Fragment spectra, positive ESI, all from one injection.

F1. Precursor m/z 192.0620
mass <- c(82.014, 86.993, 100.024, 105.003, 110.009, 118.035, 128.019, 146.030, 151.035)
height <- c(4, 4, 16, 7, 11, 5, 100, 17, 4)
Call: Not annotated. Retention 0.6 min.

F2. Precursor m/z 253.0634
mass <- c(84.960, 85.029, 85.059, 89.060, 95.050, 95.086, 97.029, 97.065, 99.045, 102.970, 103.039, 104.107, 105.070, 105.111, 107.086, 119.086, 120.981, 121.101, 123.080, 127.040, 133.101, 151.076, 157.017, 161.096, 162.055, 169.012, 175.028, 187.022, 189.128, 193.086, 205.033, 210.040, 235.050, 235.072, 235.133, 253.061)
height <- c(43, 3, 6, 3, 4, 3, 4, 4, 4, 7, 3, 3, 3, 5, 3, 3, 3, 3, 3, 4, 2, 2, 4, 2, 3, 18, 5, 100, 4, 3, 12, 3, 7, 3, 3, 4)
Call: No confident match or formula. Retention 0.9 min.

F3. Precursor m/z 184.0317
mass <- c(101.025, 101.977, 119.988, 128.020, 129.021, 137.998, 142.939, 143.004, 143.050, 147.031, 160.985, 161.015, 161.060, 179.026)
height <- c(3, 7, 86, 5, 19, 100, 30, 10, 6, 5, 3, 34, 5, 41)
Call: Unassigned. Retention 0.7 min.

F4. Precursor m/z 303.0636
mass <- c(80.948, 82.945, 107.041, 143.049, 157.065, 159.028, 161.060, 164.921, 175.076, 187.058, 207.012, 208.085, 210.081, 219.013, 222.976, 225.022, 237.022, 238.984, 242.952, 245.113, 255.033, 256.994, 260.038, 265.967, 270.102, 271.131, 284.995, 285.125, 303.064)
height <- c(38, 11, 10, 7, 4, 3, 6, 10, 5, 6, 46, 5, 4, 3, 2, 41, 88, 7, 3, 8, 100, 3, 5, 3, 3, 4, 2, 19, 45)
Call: No confident match or formula. Retention 0.8 min.

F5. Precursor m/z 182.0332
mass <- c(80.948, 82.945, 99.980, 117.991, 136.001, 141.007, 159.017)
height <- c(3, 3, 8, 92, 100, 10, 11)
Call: Unknown. Retention 0.6 min.

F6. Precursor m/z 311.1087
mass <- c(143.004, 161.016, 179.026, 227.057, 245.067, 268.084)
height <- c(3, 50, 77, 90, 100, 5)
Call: No confident match or formula. Retention 0.7 min.

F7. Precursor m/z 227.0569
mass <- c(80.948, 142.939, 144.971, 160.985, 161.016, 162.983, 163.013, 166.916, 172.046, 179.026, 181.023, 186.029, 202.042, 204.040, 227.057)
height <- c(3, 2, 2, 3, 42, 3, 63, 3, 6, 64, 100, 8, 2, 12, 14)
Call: Unassigned. Retention 0.7 min.

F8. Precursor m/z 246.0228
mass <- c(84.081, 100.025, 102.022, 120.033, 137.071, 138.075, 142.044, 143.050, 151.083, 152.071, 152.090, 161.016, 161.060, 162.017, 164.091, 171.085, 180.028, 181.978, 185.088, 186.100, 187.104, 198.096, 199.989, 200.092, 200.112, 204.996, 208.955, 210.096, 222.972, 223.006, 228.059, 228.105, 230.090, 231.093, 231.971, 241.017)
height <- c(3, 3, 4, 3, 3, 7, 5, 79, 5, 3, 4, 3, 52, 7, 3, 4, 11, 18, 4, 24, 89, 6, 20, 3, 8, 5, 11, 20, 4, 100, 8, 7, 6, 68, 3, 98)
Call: Unassigned. Retention 0.8 min.

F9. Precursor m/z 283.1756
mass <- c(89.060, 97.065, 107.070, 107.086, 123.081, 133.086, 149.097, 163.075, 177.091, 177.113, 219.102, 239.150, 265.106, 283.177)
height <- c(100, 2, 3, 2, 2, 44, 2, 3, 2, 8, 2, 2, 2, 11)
annotation <- c("C4H9O2+", NA, NA, NA, NA, "C6H13O3+", NA, NA, NA, "C8H17O4+", NA, "C10H23O6+ (C2H4O lost)", NA, "C12H27O7+ (precursor)")
Call: Level 3: C12H26O7 | [M+H]+ | Hexaethylene glycol or isomer | C(CO)OCCOCCOCCOCCOCCO. (Organooxygen compounds). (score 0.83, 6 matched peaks). Retention 0.5 min.

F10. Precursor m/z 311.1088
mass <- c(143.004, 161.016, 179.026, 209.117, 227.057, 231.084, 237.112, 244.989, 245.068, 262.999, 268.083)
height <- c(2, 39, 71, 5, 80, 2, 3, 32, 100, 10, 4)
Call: No annotation. Retention 0.8 min.

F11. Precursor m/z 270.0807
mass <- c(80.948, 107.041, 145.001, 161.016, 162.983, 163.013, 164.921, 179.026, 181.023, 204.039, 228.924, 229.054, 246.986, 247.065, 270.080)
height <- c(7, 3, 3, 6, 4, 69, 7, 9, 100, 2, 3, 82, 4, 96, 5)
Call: Unassigned. Retention 0.7 min.

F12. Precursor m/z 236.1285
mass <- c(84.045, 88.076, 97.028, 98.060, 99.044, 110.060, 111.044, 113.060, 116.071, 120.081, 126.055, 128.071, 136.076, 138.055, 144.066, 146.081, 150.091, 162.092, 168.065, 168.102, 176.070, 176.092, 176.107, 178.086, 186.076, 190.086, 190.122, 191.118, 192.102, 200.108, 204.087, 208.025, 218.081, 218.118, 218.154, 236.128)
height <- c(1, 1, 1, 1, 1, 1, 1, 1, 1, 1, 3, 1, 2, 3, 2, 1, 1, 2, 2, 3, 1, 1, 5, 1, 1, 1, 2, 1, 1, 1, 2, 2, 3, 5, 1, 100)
annotation <- c("C4H6NO+", "C4H10NO+", "C5H5O2+", "C5H8NO+", "C5H7O2+", "C6H8NO+", "C6H7O2+", "C6H9O2+", "C5H10NO2+", "C8H10N+", "C6H8NO2+", "C6H10NO2+", "C8H10NO+", "C7H8NO2+ (C6H10O lost)", "C6H10NO3+ (C7H8 lost)", "C6H12NO3+ (C7H6 lost)", "C9H12NO+ (C4H6O2 lost)", "C10H12NO+ (C3H6O2 lost)", "C8H10NO3+ (C5H8 lost)", "C9H14NO2+ (C4H4O lost)", "C10H10NO2+ (C3H8O lost)", NA, "C11H14NO+ (C2H4O2 lost)", "C10H12NO2+ (C3H6O lost)", NA, "C11H12NO2+ (C2H6O lost)", NA, NA, "C11H14NO2+ (C2H4O lost)", "C13H14NO+ (2 H2O lost)", NA, NA, NA, "C13H16NO2+ (H2O lost)", NA, "C13H18NO3+ (precursor)")
Call: Ion formula C13H18NO3+; adduct and structure open. Confidence 0.99. Retention 1.1 min.

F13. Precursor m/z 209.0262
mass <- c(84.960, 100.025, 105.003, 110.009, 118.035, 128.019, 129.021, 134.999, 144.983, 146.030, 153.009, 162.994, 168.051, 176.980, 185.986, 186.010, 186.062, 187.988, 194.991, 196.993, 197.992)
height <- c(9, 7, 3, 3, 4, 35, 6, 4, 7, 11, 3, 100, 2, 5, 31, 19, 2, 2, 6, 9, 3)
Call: Not annotated. Retention 0.6 min.

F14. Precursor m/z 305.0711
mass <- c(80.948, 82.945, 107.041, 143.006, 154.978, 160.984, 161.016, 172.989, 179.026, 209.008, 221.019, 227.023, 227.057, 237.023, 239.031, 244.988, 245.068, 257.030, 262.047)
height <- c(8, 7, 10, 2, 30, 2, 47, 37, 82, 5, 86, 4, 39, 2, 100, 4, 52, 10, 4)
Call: No confident match or formula. Retention 0.8 min.

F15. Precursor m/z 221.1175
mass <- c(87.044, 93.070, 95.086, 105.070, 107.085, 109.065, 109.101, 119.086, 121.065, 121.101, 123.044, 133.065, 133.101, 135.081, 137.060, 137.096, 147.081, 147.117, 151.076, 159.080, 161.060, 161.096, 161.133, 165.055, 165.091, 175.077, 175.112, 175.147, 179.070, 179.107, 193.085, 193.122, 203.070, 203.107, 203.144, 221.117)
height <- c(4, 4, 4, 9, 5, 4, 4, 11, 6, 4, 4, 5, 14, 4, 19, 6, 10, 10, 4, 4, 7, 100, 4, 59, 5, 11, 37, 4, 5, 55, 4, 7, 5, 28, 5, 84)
annotation <- c(NA, "C7H9+", "C7H11+", "C8H9+", "C8H11+", NA, NA, "C9H11+", "C8H9O+", "C9H13+", "C7H7O2+ (C6H10O lost)", "C9H9O+ (C4H8O2 lost)", "C10H13+ (C3H4O3 lost)", "C9H11O+ (C4H6O2 lost)", "C8H9O2+ (C5H8O lost)", "C9H13O+ (C4H4O2 lost)", "C10H11O+ (C3H6O2 lost)", "C11H15+ (C2H2O3 lost)", NA, NA, "C10H9O2+ (C3H8O lost)", "C11H13O+ (C2H4O2 lost)", NA, "C9H9O3+ (C4H8 lost)", "C10H13O2+ (C3H4O lost)", "C11H11O2+ (C2H6O lost)", "C12H15O+ (CH2O2 lost)", NA, "C10H11O3+ (C3H6 lost)", "C11H15O2+ (C2H2O lost)", "C11H13O3+ (C2H4 lost)", "C12H17O2+ (CO lost)", NA, "C13H15O2+ (H2O lost)", NA, "C13H17O3+ (precursor)")
Call: Ion formula C13H17O3+; adduct and structure open. Confidence 1.00. Retention 0.1 min.

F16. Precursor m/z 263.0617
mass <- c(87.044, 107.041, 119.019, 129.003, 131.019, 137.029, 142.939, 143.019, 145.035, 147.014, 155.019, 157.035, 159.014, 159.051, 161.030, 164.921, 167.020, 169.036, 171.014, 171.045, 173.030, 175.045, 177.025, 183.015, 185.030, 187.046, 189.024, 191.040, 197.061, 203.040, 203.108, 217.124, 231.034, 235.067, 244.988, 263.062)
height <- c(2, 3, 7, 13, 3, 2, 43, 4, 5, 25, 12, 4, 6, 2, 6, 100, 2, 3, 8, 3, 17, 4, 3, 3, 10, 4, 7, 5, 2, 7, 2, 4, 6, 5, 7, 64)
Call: Unknown. Retention 0.8 min.

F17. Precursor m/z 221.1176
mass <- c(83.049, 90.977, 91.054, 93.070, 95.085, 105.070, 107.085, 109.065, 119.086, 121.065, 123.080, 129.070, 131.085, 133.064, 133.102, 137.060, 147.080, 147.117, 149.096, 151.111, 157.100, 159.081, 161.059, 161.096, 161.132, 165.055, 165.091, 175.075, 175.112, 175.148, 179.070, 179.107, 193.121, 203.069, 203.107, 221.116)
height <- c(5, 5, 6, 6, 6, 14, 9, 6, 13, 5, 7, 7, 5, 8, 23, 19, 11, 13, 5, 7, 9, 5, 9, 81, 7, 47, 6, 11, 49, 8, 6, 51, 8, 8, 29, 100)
annotation <- c("C5H7O+", NA, "C7H7+", "C7H9+", "C7H11+", "C8H9+", "C8H11+", "C7H9O+", "C9H11+", "C8H9O+", "C8H11O+ (C5H6O2 lost)", "C10H9+ (C3H8O3 lost)", "C10H11+ (C3H6O3 lost)", "C9H9O+ (C4H8O2 lost)", "C10H13+ (C3H4O3 lost)", "C8H9O2+ (C5H8O lost)", "C10H11O+ (C3H6O2 lost)", "C11H15+ (C2H2O3 lost)", "C10H13O+ (C3H4O2 lost)", "C10H15O+ (C3H2O2 lost)", NA, "C11H11O+ (C2H6O2 lost)", "C10H9O2+ (C3H8O lost)", "C11H13O+ (C2H4O2 lost)", NA, "C9H9O3+ (C4H8 lost)", "C10H13O2+ (C3H4O lost)", "C11H11O2+ (C2H6O lost)", "C12H15O+ (CH2O2 lost)", NA, "C10H11O3+ (C3H6 lost)", "C11H15O2+ (C2H2O lost)", NA, NA, "C13H15O2+ (H2O lost)", "C13H17O3+ (precursor)")
Call: Likely formula C13H16O3 ([M+H]+, ion C13H17O3+). Confidence 0.78. Retention 0.5 min.
Candidates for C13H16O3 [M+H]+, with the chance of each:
  15% CC(=O)C=CC12OC1(C)C=CC(=O)C2(C)C
  5% 7-tert-butyl-1-oxaspiro[4.5]deca-6,9-diene-2,8-dione, CC(C)(C)C1=CC2(C=CC1=O)CCC(=O)O2
  80% something else

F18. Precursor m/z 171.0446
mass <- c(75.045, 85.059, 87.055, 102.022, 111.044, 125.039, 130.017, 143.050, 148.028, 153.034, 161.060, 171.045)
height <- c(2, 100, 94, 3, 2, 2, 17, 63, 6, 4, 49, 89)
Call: Unknown. Retention 0.8 min.

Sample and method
Source given for the study: environmental samples
Acquired on: Q Exactive
Study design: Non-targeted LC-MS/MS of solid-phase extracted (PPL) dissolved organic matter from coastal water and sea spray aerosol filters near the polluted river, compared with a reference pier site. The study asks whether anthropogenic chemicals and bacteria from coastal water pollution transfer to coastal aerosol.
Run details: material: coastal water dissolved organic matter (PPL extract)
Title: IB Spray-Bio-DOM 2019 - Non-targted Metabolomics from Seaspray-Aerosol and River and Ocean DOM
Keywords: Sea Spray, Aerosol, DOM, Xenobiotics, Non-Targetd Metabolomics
